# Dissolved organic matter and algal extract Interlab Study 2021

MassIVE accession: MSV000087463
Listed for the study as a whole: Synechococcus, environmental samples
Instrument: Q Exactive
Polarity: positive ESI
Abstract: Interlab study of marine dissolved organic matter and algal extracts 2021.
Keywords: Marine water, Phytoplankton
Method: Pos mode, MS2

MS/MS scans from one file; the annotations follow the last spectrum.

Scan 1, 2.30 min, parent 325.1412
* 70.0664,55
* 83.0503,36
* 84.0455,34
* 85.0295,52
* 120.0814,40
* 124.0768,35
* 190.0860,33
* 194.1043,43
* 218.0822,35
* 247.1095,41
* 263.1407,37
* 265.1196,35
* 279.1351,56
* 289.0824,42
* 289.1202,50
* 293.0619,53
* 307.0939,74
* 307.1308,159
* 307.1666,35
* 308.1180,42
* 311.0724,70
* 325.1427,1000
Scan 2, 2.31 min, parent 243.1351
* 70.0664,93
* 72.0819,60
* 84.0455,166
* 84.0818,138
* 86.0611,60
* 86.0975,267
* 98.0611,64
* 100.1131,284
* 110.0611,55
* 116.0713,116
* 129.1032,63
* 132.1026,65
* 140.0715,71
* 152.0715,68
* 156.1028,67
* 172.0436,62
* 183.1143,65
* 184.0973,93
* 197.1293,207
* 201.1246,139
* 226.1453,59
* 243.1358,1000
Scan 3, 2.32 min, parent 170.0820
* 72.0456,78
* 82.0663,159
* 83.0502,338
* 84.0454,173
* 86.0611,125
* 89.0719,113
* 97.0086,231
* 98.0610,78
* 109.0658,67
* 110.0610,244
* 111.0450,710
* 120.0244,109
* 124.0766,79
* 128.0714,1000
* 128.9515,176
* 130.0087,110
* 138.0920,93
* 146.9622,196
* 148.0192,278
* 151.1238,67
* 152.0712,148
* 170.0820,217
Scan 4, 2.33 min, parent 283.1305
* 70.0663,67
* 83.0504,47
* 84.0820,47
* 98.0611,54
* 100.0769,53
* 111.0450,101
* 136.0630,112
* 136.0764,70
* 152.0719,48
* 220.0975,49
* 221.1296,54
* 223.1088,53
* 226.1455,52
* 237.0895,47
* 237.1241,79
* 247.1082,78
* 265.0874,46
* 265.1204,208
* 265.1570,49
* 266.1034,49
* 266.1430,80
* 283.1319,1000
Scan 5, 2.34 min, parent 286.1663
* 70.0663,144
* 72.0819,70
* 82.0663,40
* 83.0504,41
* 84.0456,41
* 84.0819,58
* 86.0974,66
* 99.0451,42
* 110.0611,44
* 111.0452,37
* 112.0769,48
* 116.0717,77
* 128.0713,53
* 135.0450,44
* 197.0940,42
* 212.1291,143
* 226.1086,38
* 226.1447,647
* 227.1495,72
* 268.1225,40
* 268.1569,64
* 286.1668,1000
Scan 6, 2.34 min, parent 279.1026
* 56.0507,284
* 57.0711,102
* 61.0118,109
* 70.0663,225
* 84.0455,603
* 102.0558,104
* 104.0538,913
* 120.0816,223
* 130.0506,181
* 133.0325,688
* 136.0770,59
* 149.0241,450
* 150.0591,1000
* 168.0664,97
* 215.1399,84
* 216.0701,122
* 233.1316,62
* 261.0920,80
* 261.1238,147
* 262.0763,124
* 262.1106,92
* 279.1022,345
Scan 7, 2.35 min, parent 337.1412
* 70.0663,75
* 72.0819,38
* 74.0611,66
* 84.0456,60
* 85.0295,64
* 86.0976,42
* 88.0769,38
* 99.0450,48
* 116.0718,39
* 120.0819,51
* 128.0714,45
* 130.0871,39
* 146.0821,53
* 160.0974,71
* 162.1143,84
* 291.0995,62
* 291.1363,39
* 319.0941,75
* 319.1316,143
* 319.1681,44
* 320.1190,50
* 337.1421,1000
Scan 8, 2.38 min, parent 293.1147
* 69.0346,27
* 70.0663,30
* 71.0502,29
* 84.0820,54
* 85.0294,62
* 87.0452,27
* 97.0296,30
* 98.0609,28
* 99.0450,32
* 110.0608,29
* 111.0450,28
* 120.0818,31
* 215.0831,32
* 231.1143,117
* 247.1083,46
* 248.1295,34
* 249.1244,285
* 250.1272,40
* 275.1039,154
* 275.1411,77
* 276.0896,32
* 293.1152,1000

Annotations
1 (325.1412): The ion is C15H21N2O6+.
Annotated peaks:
  70.0664 C4H8N+
  83.0503 C5H7O+
  84.0455 C4H6NO+
  85.0295 C4H5O2+
  120.0814 C8H10N+
  124.0768 C7H10NO+
  194.1043 C7H16NO5+
  218.0822 C12H12NO3+
  247.1095 C13H15N2O3+ (C2H6O3 lost)
  263.1407 C14H19N2O3+ (CH2O3 lost)
  265.1196 C13H17N2O4+ (C2H4O2 lost)
  279.1351 C14H19N2O4+ (CH2O2 lost)
  289.1202 C15H17N2O4+ (2 H2O lost)
  307.1308 C15H19N2O5+ (H2O lost)
  325.1427 precursor
2 (243.1351): C11H19N2O4+; most likely C11H18N2O4 as [M+H]+. No structure assigned.
Annotated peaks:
  70.0664 C4H8N+
  72.0819 C4H10N+
  84.0455 C4H6NO+
  84.0818 C5H10N+
  86.0611 C4H8NO+
  86.0975 C5H12N+
  98.0611 C5H8NO+
  100.1131 C6H14N+
  110.0611 C6H8NO+
  116.0713 C5H10NO2+
  129.1032 C6H13N2O+
  132.1026 C6H14NO2+
  140.0715 C7H10NO2+
  152.0715 C8H10NO2+ (C3H9NO2 lost)
  156.1028 C8H14NO2+ (C3H5NO2 lost)
  183.1143 C9H15N2O2+ (C2H4O2 lost)
  184.0973 C9H14NO3+ (C2H5NO lost)
  197.1293 C10H17N2O2+ (CH2O2 lost)
  201.1246 C9H17N2O3+ (C2H2O lost)
  243.1358 precursor
3 (170.0820): The ion is C8H12NO3+.
Annotated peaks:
  72.0456 C3H6NO+ (C5H6O2 lost)
  82.0663 C5H8N+ (C3H4O3 lost)
  83.0502 C5H7O+ (C3H5NO2 lost)
  84.0454 C4H6NO+ (C4H6O2 lost)
  86.0611 C4H8NO+ (C4H4O2 lost)
  98.0610 C5H8NO+ (C3H4O2 lost)
  109.0658 C7H9O+ (CH3NO2 lost)
  110.0610 C6H8NO+ (C2H4O2 lost)
  111.0450 C6H7O2+ (C2H5NO lost)
  124.0766 C7H10NO+ (CH2O2 lost)
  128.0714 C6H10NO2+ (C2H2O lost)
  152.0712 C8H10NO2+ (H2O lost)
  170.0820 precursor
4 (283.1305): Ion formula probably C13H19N2O5+.
Annotated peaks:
  70.0663 C4H8N+
  83.0504 C5H7O+
  84.0820 C5H10N+
  98.0611 C5H8NO+
  100.0769 C5H10NO+
  111.0450 C6H7O2+
  136.0630 C7H8N2O+•
  136.0764 C8H10NO+
  152.0719 C8H10NO2+
  220.0975 C12H14NO3+ (CH5NO2 lost)
  221.1296 C12H17N2O2+ (CH2O3 lost)
  223.1088 C11H15N2O3+ (C2H4O2 lost)
  237.0895 C11H13N2O4+ (C2H6O lost)
  237.1241 C12H17N2O3+ (CH2O2 lost)
  247.1082 C13H15N2O3+ (2 H2O lost)
  265.1204 C13H17N2O4+ (H2O lost)
  266.1034 C13H16NO5+ (NH3 lost)
  283.1319 precursor
5 (286.1663): The ion is C14H24NO5+.
Annotated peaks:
  70.0663 C4H8N+
  72.0819 C4H10N+
  82.0663 C5H8N+
  83.0504 C5H7O+
  84.0456 C4H6NO+
  84.0819 C5H10N+
  86.0974 C5H12N+
  99.0451 C5H7O2+
  110.0611 C6H8NO+
  111.0452 C6H7O2+
  112.0769 C6H10NO+
  116.0717 C5H10NO2+
  128.0713 C6H10NO2+
  135.0450 C8H7O2+
  212.1291 C11H18NO3+ (C3H6O2 lost)
  226.1086 C11H16NO4+ (C3H8O lost)
  226.1447 C12H20NO3+ (C2H4O2 lost)
  268.1569 C14H22NO4+ (H2O lost)
  286.1668 precursor
6 (279.1026): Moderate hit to gamma-Glutamylmethionine, CSCCC(N=C(O)CCC(N)C(=O)O)C(=O)O; C10H18N2O5S as [M+H]+. The formula is firmer than the structure. Class: Carboxylic acids and derivatives.
Annotated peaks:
  56.0507 C3H6N+
  61.0118 C2H5S+
  84.0455 C4H6NO+
  102.0558 C4H8NO2+
  104.0538 C4H10NS+
  130.0506 C5H8NO3+
  133.0325 C5H9O2S+
  150.0591 C5H12NO2S+
  168.0664 C8H10NO3+
  216.0701 C9H14NO3S+ (CH5NO2 lost)
  261.0920 C10H17N2O4S+ (H2O lost)
  262.0763 C10H16NO5S+ (NH3 lost)
  279.1022 precursor
7 (337.1412): The ion is C16H21N2O6+.
Annotated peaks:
  70.0663 C4H8N+
  72.0819 C4H10N+
  74.0611 C3H8NO+
  84.0456 C4H6NO+
  85.0295 C4H5O2+
  86.0976 C5H12N+
  88.0769 C4H10NO+
  99.0450 C5H7O2+
  116.0718 C5H10NO2+
  120.0819 C8H10N+
  128.0714 C6H10NO2+
  130.0871 C6H12NO2+
  146.0821 C6H12NO3+
  160.0974 C7H14NO3+
  162.1143 C7H16NO3+
  291.0995 C14H15N2O5+ (C2H6O lost)
  291.1363 C15H19N2O4+ (CH2O2 lost)
  319.1316 C16H19N2O5+ (H2O lost)
  337.1421 precursor
8 (293.1147): The ion is C14H17N2O5+. Estimated probability 0.99.
Annotated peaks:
  69.0346 C4H5O+
  70.0663 C4H8N+
  71.0502 C4H7O+
  84.0820 C5H10N+
  85.0294 C4H5O2+
  87.0452 C4H7O2+
  97.0296 C5H5O2+
  98.0609 C5H8NO+
  99.0450 C5H7O2+
  110.0608 C6H8NO+
  111.0450 C6H7O2+
  120.0818 C8H10N+
  215.0831 C12H11N2O2+ (C2H6O3 lost)
  231.1143 C13H15N2O2+ (CH2O3 lost)
  247.1083 C13H15N2O3+ (CH2O2 lost)
  249.1244 C13H17N2O3+ (CO2 lost)
  275.1039 C14H15N2O4+ (H2O lost)
  276.0896 C14H14NO5+ (NH3 lost)
  293.1152 precursor
